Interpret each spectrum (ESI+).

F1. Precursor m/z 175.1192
1. 60.0562 <715>
2. 70.0656 <1000> "C4H8N+"
3. 72.0812 <72> "C4H10N+"
4. 112.0871 <80> "C5H10N3+ (CH5NO2 lost)"
5. 116.0708 <621> "C5H10NO2+ from *CCCC(N)C(=O)O"
6. 130.0501 <33>
7. 130.0977 <216> "C5H12N3O+ (CH3NO lost)"
8. 157.1089 <43> "C6H13N4O+ (H2O lost)"
9. 158.0927 <198> "C6H12N3O2+ (NH3 lost)"
10. 175.1192 <693> "precursor"
Assignment: C6H14N4O2, seen as [M+H]+. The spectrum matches Arginine, N=C(N)NCCCC(N)C(=O)O (MSI level 2). Retention 16 s.

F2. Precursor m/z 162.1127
1. 60.0813 <203> "C3H10N+"
2. 85.0286 <64> "C4H5O2+ (C3H11NO lost)"
3. 102.0915 <76> "C5H12NO+ (C2H4O2 lost)"
4. 103.0391 <298> "C4H7O3+ (C3H9N lost)"
5. 162.1126 <1000> "precursor"
Assignment: The ion is C7H16NO3+. Retention 17 s.

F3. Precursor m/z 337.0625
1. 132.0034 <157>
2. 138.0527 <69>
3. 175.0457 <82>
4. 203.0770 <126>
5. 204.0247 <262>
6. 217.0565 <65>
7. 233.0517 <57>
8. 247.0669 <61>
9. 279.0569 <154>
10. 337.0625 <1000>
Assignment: Unknown. Retention 17 s.

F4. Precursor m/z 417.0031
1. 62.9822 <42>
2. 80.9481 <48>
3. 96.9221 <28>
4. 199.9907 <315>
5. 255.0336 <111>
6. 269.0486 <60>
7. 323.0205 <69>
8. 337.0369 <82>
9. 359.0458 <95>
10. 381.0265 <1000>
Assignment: No annotation. Retention 18 s.

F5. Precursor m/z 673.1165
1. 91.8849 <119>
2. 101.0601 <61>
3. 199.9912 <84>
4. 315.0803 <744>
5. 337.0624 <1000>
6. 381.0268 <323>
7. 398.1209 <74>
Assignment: Unknown. Retention 21 s.

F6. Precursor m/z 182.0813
1. 91.0544 <87> "C7H7+ (C2H5NO3 lost)"
2. 119.0493 <239> "C8H7O+ (CH5NO2 lost)"
3. 123.0442 <384> "C7H7O2+ (C2H5NO lost)"
4. 136.0759 <1000> "C8H10NO+ (CH2O2 lost)"
5. 139.0390 <47>
6. 147.0443 <204> "C9H7O2+ (H2O + NH3 lost)"
7. 165.0549 <389> "C9H9O3+ (NH3 lost)"
8. 166.0265 <38>
9. 175.0317 <75>
10. 182.0802 <72> "precursor"
Assignment: [M+H]+ of Tyrosine (C9H11NO3); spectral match. O=C(O)C(N)Cc1ccc(O)cc1. Retention 22 s.

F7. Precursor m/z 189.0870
1. 56.0501 <195> "C3H6N+"
2. 58.0657 <86> "C3H8N+"
3. 70.0656 <48> "C4H8N+"
4. 102.0552 <1000> "C4H8NO2+ (C3H5NO2 lost)"
5. 114.0551 <41> "C5H8NO2+ (C2H5NO2 lost)"
6. 130.0739 <39>
7. 132.0657 <29>
8. 143.0817 <71> "C6H11N2O2+ (CH2O2 lost)"
9. 160.0606 <24>
10. 189.0874 <155> "precursor"
Assignment: The ion is C7H13N2O4+. Class: Carboxylic acids and derivatives. Retention 22 s.

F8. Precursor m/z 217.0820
1. 56.0501 <118> "C3H6N+"
2. 58.0657 <87> "C3H8N+"
3. 70.0656 <70> "C4H8N+"
4. 102.0551 <1000> "C4H8NO2+"
5. 130.0500 <71> "C5H8NO3+ (C3H5NO2 lost)"
6. 143.0817 <328> "C6H11N2O2+ (C2H2O3 lost)"
7. 145.0973 <39>
8. 171.0767 <108> "C7H11N2O3+ (CH2O2 lost)"
9. 189.0873 <709> "C7H13N2O4+ (CO lost)"
10. 217.0825 <138> "precursor"
Assignment: Likely formula C8H12N2O5 ([M+H]+, ion C8H13N2O5+). Class: Carboxylic acids and derivatives. Retention 23 s.
Candidates, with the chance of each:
0.29 2-[4-(carboxymethyl)-3-oxopiperazin-1-yl]acetic acid, O=C(O)CN1CCN(CC(=O)O)C(=O)C1 as [M+H]+
0.18 Ethylenediaminetriacetic acid, O=C(O)CNCCN(CC(=O)O)CC(=O)O as [M+H-H2O]+
0.53 not listed

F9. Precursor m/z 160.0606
1. 56.0501 <110> "C3H6N+"
2. 60.0449 <142> "C2H6NO+"
3. 74.0604 <238> "C3H8NO+ (C3H2O3 lost)"
4. 86.0602 <482> "C4H8NO+ (C2H2O3 lost)"
5. 88.0395 <257> "C3H6NO2+ (C3H4O2 lost)"
6. 102.0551 <145> "C4H8NO2+ (C2H2O2 lost)"
7. 104.0708 <36>
8. 114.0551 <349> "C5H8NO2+ (CH2O2 lost)"
9. 132.0657 <1000> "C5H10NO3+ (CO lost)"
10. 160.0608 <182> "precursor"
Assignment: The ion is C6H10NO4+. Class: Carboxylic acids and derivatives. May be an in-source fragment. Retention 23 s.

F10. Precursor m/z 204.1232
1. 60.0813 <164> "C3H10N+"
2. 85.0287 <1000> "C4H5O2+"
3. 144.1022 <34>
4. 145.0496 <134> "C6H9O4+ (C3H9N lost)"
5. 199.8645 <11>
6. 204.1234 <344> "precursor"
Assignment: The ion is C9H18NO4+. Class: Carboxylic acids and derivatives. Retention 26 s.

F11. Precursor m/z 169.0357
1. 55.0296 <7> "C2H3N2+"
2. 70.0404 <20>
3. 70.0655 <10>
4. 98.0350 <39> "C3H4N3O+ (C2HNO2 lost)"
5. 99.0190 <9> "C3H3N2O2+ (C2H2N2O lost)"
6. 121.0844 <8>
7. 126.0301 <106> "C4H4N3O2+ (HNCO lost)"
8. 141.0410 <306> "C4H5N4O2+ (CO lost)"
9. 152.0092 <75>
10. 169.0360 <1000> "precursor"
Assignment: [M+H]+ of Uric acid (C5H4N4O3); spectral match. O=c1[nH]c(=O)c2[nH]c(=O)[nH]c2[nH]1. Retention 27 s.

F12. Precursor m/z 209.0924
1. 74.0239 <144> "C2H4NO2+"
2. 91.8813 <95>
3. 94.0654 <1000> "C6H8N+ from *c1ccccc1N"
4. 118.0651 <114> "C8H8N+ (C2H5NO3 lost)"
5. 120.0446 <150> "C7H6NO+ from *C(=O)c1ccccc1N"
6. 136.0764 <411> "C8H10NO+ from *CC(=O)c1ccccc1N"
7. 146.0607 <474> "C9H8NO+ (CH5NO2 lost)"
8. 150.0555 <138> "C8H8NO2+ (C2H5NO lost)"
9. 174.0549 <410> "C10H8NO2+ (H2O + NH3 lost)"
10. 192.0663 <355> "C10H10NO3+ (NH3 lost)"
Assignment: [M+H]+ of Kynurenine (C10H12N2O3); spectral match. Nc1ccccc1C(=O)CC(N)C(=O)O. Class: Organooxygen compounds. Retention 29 s.

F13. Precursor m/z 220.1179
1. 59.0496 <58>
2. 72.0448 <165> "C3H6NO+"
3. 90.0553 <1000> "C3H8NO2+"
4. 98.0241 <76> "C4H4NO2+"
5. 103.0758 <87> "C5H11O2+ from *C(O)C(C)(C)CO"
6. 116.0344 <137> "C4H6NO3+ from *C(=O)NCCC(=O)O"
7. 124.0759 <74> "C7H10NO+ (C2H8O4 lost)"
8. 184.0979 <292> "C9H14NO3+ (2 H2O lost)"
9. 202.1075 <279> "C9H16NO4+ (H2O lost)"
10. 220.1184 <235> "precursor"
Assignment: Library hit: pantothenic acid; C9H17NO5; [M+H]+; CC(C)(CO)C(O)C(=O)NCCC(=O)O. Retention 31 s.

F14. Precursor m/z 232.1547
1. 60.0814 <85> "C3H10N+"
2. 85.0287 <1000> "C4H5O2+"
3. 144.1022 <21>
4. 173.0813 <170> "C8H13O4+ (C3H9N lost)"
5. 232.1549 <326> "precursor"
Assignment: The ion is C11H22NO4+. Class: Fatty Acyls. Retention 32 s.

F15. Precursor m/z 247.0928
1. 74.0605 <61> "C3H8NO+"
2. 86.0603 <113> "C4H8NO+"
3. 88.0396 <76> "C3H6NO2+"
4. 102.0552 <165> "C4H8NO2+"
5. 114.0552 <172> "C5H8NO2+"
6. 116.0710 <76> "C5H10NO2+"
7. 132.0658 <781> "C5H10NO3+"
8. 160.0608 <1000> "C6H10NO4+ (C3H5NO2 lost)"
9. 188.0798 <103>
10. 247.0929 <118> "precursor"
Assignment: The ion is C9H15N2O6+. Class: Carboxylic acids and derivatives. Retention 37 s.
Candidates, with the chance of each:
0.17 O=C(O)CN(CO)CCN(CC(=O)O)CC(=O)O as [M+H-H2O]+
0.06 C=[N+](CCN(CC(=O)O)CC(=O)O)CC(=O)O as [M]+
0.77 not listed

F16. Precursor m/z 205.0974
1. 118.0653 <87> "C8H8N+ (C3H5NO2 lost)"
2. 130.0500 <19>
3. 130.0649 <12> "C9H8N+ (C2H5NO2 lost)"
4. 132.0810 <58> "C9H10N+ (C2H3NO2 lost)"
5. 142.0655 <12> "C10H8N+ (CH5NO2 lost)"
6. 144.0811 <140> "C10H10N+ (CH3NO2 lost)"
7. 146.0603 <844> "C9H8NO+ (C2H5NO lost)"
8. 159.0920 <88> "C10H11N2+ (CH2O2 lost)"
9. 170.0603 <48> "C11H8NO+ (H2O + NH3 lost)"
10. 188.0709 <1000> "C11H10NO2+ (NH3 lost)"
Assignment: Putatively Tryptophan (C11H12N2O2, [M+H]+): OC(=O)C(N)Cc1c[nH]c2ccccc12 Ambiguous: O=C(O)CNCc1c[nH]c2ccccc12 fits too. Retention 43 s.

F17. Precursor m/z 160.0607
1. 60.0450 <150> "C2H6NO+"
2. 74.0604 <236> "C3H8NO+ (C3H2O3 lost)"
3. 86.0603 <451> "C4H8NO+ (C2H2O3 lost)"
4. 88.0395 <228> "C3H6NO2+ (C3H4O2 lost)"
5. 102.0552 <145> "C4H8NO2+ (C2H2O2 lost)"
6. 113.9639 <313>
7. 114.0552 <302> "C5H8NO2+ (CH2O2 lost)"
8. 131.9743 <126>
9. 132.0658 <1000> "C5H10NO3+ (CO lost)"
10. 160.0606 <187> "precursor"
Assignment: The ion is C6H10NO4+. May be an in-source fragment. Retention 54 s.

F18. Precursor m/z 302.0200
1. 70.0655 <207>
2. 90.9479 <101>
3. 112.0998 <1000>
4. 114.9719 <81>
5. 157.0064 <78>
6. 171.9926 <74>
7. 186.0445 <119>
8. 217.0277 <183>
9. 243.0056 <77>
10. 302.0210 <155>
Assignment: Unknown. Retention 56 s.

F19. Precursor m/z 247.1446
1. 60.0814 <537> "C3H10N+"
2. 85.0103 <38>
3. 114.0551 <38>
4. 118.0648 <33>
5. 124.0871 <80>
6. 132.0659 <134>
7. 144.0818 <49> "C10H10N+"
8. 146.0603 <526> "C9H8NO+"
9. 160.0609 <229>
10. 188.0709 <1000> "C11H10NO2+ (C3H9N lost)"
Assignment: The ion is C14H19N2O2+. Class: Carboxylic acids and derivatives. Retention 65 s.

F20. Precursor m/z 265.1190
1. 75.9179 <41>
2. 84.0445 <198> "C4H6NO+"
3. 91.0544 <117> "C7H7+ benzyl/tropylium"
4. 101.0708 <53> "C4H9N2O+"
5. 129.0659 <91> "C5H9N2O2+"
6. 130.0501 <1000> "C5H8NO3+ from *C(CCC(=N)O)C(=O)O"
7. 136.0759 <103> "C8H10NO+ from *N=C(O)Cc1ccccc1"
8. 144.9225 <52>
9. 147.0767 <157> "C5H11N2O3+"
Assignment: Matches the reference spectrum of Phenylacetylglutamine. Formula C13H16N2O4, ion [M+H]+, structure N=C(O)CCC(N=C(O)Cc1ccccc1)C(=O)O. Isomers are not excluded. Belongs to Carboxylic acids and derivatives. Retention 94 s.

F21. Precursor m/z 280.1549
1. 60.0813 <122> "C3H10N+ protonated trimethylamine"
2. 85.0287 <1000> "C4H5O2+ acylcarnitine marker"
3. 91.0544 <70> "C7H7+ benzyl/tropylium"
4. 106.0866 <13>
5. 124.1566 <12>
6. 124.8321 <13>
7. 144.1022 <33> "C7H14NO2+"
8. 221.0816 <80> "C12H13O4+ from *CC(CC(=O)O)OC(=O)Cc1ccccc1"
9. 280.1550 <446> "precursor"
Assignment: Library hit: Phenylacetyl-carnitine; C15H22NO4; [M]+; c1ccc(CC(=O)OC(CC(=O)O)C[N+](C)(C)C)cc1. Regioisomers cannot be ruled out by MS2. Retention 111 s.

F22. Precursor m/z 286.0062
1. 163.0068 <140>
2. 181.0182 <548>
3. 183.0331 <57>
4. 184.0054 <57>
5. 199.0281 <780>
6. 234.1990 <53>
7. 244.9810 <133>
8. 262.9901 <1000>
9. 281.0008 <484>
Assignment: No annotation. Retention 112 s.

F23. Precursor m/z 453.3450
1. 70.0655 <55> "C4H8N+"
2. 100.1123 <421> "C6H14N+"
3. 128.0708 <59> "C6H10NO2+"
4. 182.1545 <141> "C11H20NO+"
5. 209.1653 <312> "C12H21N2O+"
6. 210.1492 <337> "C12H20NO2+"
7. 226.1925 <76> "C12H24N3O+"
8. 336.2282 <76> "C18H30N3O3+"
9. 435.3343 <305> "C24H43N4O3+ (H2O lost)"
10. 453.3443 <1000> "precursor"
Assignment: The ion is C24H45N4O4+. Class: Lactams. Retention 118 s.

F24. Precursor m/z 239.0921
1. 55.0185 <18>
2. 147.0807 <38>
3. 149.0962 <19>
4. 165.0549 <51> "C9H9O3+ (C3H6O2 lost)"
5. 175.0757 <30>
6. 177.0913 <21>
7. 179.0706 <936> "C10H11O3+ (C2H4O2 lost)"
8. 193.0863 <1000> "C11H13O3+ (CH2O2 lost)"
9. 221.0813 <111> "C12H13O4+ (H2O lost)"
10. 239.0914 <341> "precursor"
Assignment: Likely formula C12H14O5 ([M+H]+, ion C12H15O5+). Retention 121 s.
Candidates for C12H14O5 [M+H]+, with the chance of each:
0.40 3-carboxy-4-methyl-5-propylene-2-furanpropanoic acid, CC=Cc1oc(CCC(=O)O)c(C(=O)O)c1C
0.05 3,4-dimethyl-5-carboxyethyl-2-furanacrylic acid, Cc1c(C=CC(=O)O)oc(CCC(=O)O)c1C
0.55 not listed

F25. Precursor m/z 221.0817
1. 84.9599 <93>
2. 147.0444 <87> "C9H7O2+ coumaroyl acylium"
3. 162.0676 <213> "C10H10O2+•"
4. 163.0394 <149> "C9H7O3+ caffeoyl acylium"
5. 178.0629 <229> "C10H10O3+•"
6. 190.0628 <699> "C11H10O3+•"
7. 191.0341 <281> "C10H7O4+ (C2H6 lost)"
8. 193.0863 <501> "C11H13O3+ (CO lost)"
9. 206.0577 <303> "C11H10O4+•"
10. 221.0814 <1000> "precursor"
Assignment: Level 2: 3,4,5-Trimethoxycinnamic acid | C12H14O5 | [M+H-H2O]+ | COc1cc(C=CC(=O)O)cc(OC)c1OC. Retention 146 s.

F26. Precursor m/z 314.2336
1. 60.0813 <150> "C3H10N+"
2. 85.0286 <1000> "C4H5O2+"
3. 135.1157 <67>
4. 150.1442 <86>
5. 219.0961 <59>
6. 255.1597 <93> "C14H23O4+ (C3H9N lost)"
7. 314.2339 <350> "precursor"
Assignment: acylcarnitine; CAR 10:1; C17H31NO4; [M+H]+. The chain is known only by its carbons and double bonds. Retention 174 s.

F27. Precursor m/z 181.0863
1. 71.0496 <102> "C4H7O+"
2. 95.0857 <34> "C7H11+ (C3H2O3 lost)"
3. 107.0858 <37> "C8H11+ (C2H2O3 lost)"
4. 121.0285 <58> "C7H5O2+ (C3H8O lost)"
5. 135.0442 <54> "C8H7O2+ (C2H6O lost)"
6. 135.0807 <69> "C9H11O+ (CH2O2 lost)"
7. 139.0392 <198> "C7H7O3+ (C3H6 lost)"
8. 153.0549 <179> "C8H9O3+ (C2H4 lost)"
9. 163.0757 <278> "C10H11O2+ (H2O lost)"
10. 181.0863 <1000> "precursor"
Assignment: Likely formula C10H12O3 ([M+H]+, ion C10H13O3+). Retention 179 s.
Candidates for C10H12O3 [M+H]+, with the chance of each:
0.07 1-(2,4-Dihydroxyphenyl)-1-butanone, CCCC(=O)c1ccc(O)cc1O
0.05 4-hydroxy-6-[(E)-pent-1-enyl]pyran-2-one, CCCC=Cc1cc(O)cc(=O)o1
0.88 not listed

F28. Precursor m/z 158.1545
1. 57.0705 <106> "C4H9+"
2. 97.0079 <23>
3. 102.0916 <449> "C5H12NO+ (C4H8 lost)"
4. 106.9921 <25>
5. 116.1075 <15>
6. 117.9597 <10>
7. 125.0026 <63>
8. 128.9506 <11>
9. 146.9617 <9>
10. 158.1544 <1000> "precursor"
Assignment: Likely formula C9H19NO ([M+H]+, ion C9H20NO+). Retention 195 s.

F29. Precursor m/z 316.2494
1. 55.9824 <39>
2. 60.0812 <163> "C3H10N+"
3. 85.0288 <1000> "C4H5O2+"
4. 155.1434 <61> "C10H19O+"
5. 192.7991 <48>
6. 236.8467 <49>
7. 253.8096 <54>
8. 257.1751 <128> "C14H25O4+ (C3H9N lost)"
9. 316.2487 <384> "precursor"
Assignment: Lipid: CAR 10:0 (C17H33NO4, [M+H]+). Branching and the place of the chain on the backbone are not determined. Retention 195 s.

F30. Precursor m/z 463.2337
1. 85.0287 <165> "C4H5O2+"
2. 113.0235 <107> "C5H5O3+"
3. 141.0185 <690> "C6H5O4+"
4. 159.0291 <95> "C6H7O5+"
5. 165.0914 <161> "C10H13O2+"
6. 191.1069 <1000> "C12H15O2+"
7. 205.1227 <736> "C13H17O2+"
8. 217.1227 <226> "C14H17O2+"
9. 245.1538 <150> "C16H21O2+"
10. 287.2010 <528> "C19H27O2+"
Assignment: The ion is C25H35O8+. Retention 238 s.

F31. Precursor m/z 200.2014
1. 57.0703 <63> "C4H9+"
2. 69.0702 <26> "C5H9+"
3. 71.0859 <30> "C5H11+"
4. 74.0603 <47> "C3H8NO+"
5. 83.1014 <21>
6. 88.0759 <184> "C4H10NO+"
7. 102.0916 <127> "C5H12NO+ (C7H14 lost)"
8. 116.1071 <25> "C6H14NO+ (C6H12 lost)"
9. 128.9507 <43>
10. 200.2010 <1000> "precursor"
Assignment: Likely formula C12H25NO ([M+H]+, ion C12H26NO+). Class: Fatty Acyls. Retention 293 s.
Candidates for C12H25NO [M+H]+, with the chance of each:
0.38 Dodecanamide, CCCCCCCCCCCC(N)=O
0.06 N,N-Dimethyldecanamide, CCCCCCCCCC(=O)N(C)C
0.56 not listed

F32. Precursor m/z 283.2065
1. 84.9601 <80>
2. 159.0803 <295> "C11H11O+"
3. 161.0961 <622> "C11H13O+"
4. 283.2061 <1000> "precursor"
Assignment: The ion is C20H27O+. Retention 308 s.
Candidates, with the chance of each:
0.07 C=C1CCC2C3CCc4cc(O)c(C)cc4C3CCC12C as [M+H]+
0.06 CCC1CC2(C)C(O)CCC2C2CCc3cc(O)ccc3C12 as [M+H-H2O]+
0.04 CC=CC=CC1CCCC2c3ccc(OC)cc3CCC12 as [M+H]+
0.83 not listed

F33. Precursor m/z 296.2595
1. 57.0705 <671> "C4H9+"
2. 67.0547 <469> "C5H7+"
3. 69.0703 <504> "C5H9+"
4. 71.0860 <665> "C5H11+"
5. 81.0703 <770> "C6H9+"
6. 95.0856 <468> "C7H11+"
7. 121.1014 <547> "C9H13+"
8. 141.1275 <1000> "C9H17O+"
9. 153.1277 <498> "C10H17O+"
10. 279.2321 <811> "C18H31O2+ (NH3 lost)"
Assignment: The ion is C18H34NO2+. Retention 319 s.

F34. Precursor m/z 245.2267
1. 81.0702 <148> "C6H9+"
2. 95.0856 <187> "C7H11+"
3. 119.0856 <180> "C9H11+"
4. 121.1014 <207> "C9H13+"
5. 133.1013 <252> "C10H13+"
6. 147.1170 <263> "C11H15+ (C7H14 lost)"
7. 161.1328 <283> "C12H17+ (C6H12 lost)"
8. 163.1483 <148> "C12H19+ (C6H10 lost)"
9. 175.1482 <218> "C13H19+ (C5H10 lost)"
10. 245.2268 <1000> "precursor"
Assignment: The ion is C18H29+. Retention 369 s.

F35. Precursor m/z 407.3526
1. 71.0861 <86> "C5H11+"
2. 81.0702 <119> "C6H9+"
3. 91.8828 <93>
4. 95.0855 <173> "C7H11+"
5. 97.1011 <87> "C7H13+"
6. 109.1011 <93> "C8H13+"
7. 263.2372 <85> "C18H31O+"
8. 361.3475 <94> "C25H45O+ (CH2O2 lost)"
9. 371.3308 <81> "C26H43O+ (2 H2O lost)"
10. 389.3420 <1000> "C26H45O2+ (H2O lost)"
Assignment: The ion is C26H47O3+. Retention 373 s.

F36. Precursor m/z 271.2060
1. 105.9143 <47>
2. 109.1013 <116> "C8H13+"
3. 147.0806 <344> "C10H11O+"
4. 155.0862 <119> "C12H11+"
5. 189.1281 <89> "C13H17O+ (C6H10 lost)"
6. 197.1330 <74> "C15H17+ (C4H10O lost)"
7. 208.8801 <41>
8. 211.1481 <73> "C16H19+ (C3H8O lost)"
9. 229.1587 <99> "C16H21O+ (C3H6 lost)"
10. 271.2064 <1000> "precursor"
Assignment: The ion is C19H27O+. Retention 376 s.

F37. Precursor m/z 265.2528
1. 69.0703 <715> "C5H9+"
2. 81.0702 <537> "C6H9+"
3. 83.0858 <714> "C6H11+"
4. 95.0857 <615> "C7H11+"
5. 97.1013 <678> "C7H13+"
6. 109.1013 <367> "C8H13+"
7. 121.1013 <355> "C9H13+"
8. 135.1170 <388> "C10H15+"
9. 247.2424 <399> "C18H31+ (H2O lost)"
10. 265.2530 <1000> "precursor"
Assignment: The ion is C18H33O+. Class: Fatty Acyls. Retention 379 s.

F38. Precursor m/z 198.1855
1. 55.0549 <364> "C4H7+"
2. 69.0703 <436> "C5H9+"
3. 81.0701 <307> "C6H9+"
4. 83.0858 <1000> "C6H11+"
5. 91.0544 <731> "C7H7+"
6. 97.1015 <553> "C7H13+"
7. 107.0857 <281> "C8H11+ (C4H13NO lost)"
8. 163.1483 <902> "C12H19+ (H2O + NH3 lost)"
9. 181.1586 <457> "C12H21O+ (NH3 lost)"
10. 198.1853 <863> "precursor"
Assignment: The ion is C12H24NO+. Retention 379 s.
Candidates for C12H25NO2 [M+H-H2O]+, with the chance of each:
0.07 3-hydroxydodecanamide, CCCCCCCCCC(O)CC(N)=O
0.03 CCCCCCC(O)CCCCC(N)=O (in silico)
0.90 not listed

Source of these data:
Sample origin: Homo sapiens
Instrument: Q Exactive
Preparation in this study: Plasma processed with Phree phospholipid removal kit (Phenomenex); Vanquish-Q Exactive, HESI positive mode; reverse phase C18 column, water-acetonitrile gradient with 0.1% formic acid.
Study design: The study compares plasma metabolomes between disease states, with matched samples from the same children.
This injection: extract: methanol-water 4:1; method: C18 reverse phase, positive mode, Q Exactive; material: blood plasma; clinical group: convalescent (healthy)
Study: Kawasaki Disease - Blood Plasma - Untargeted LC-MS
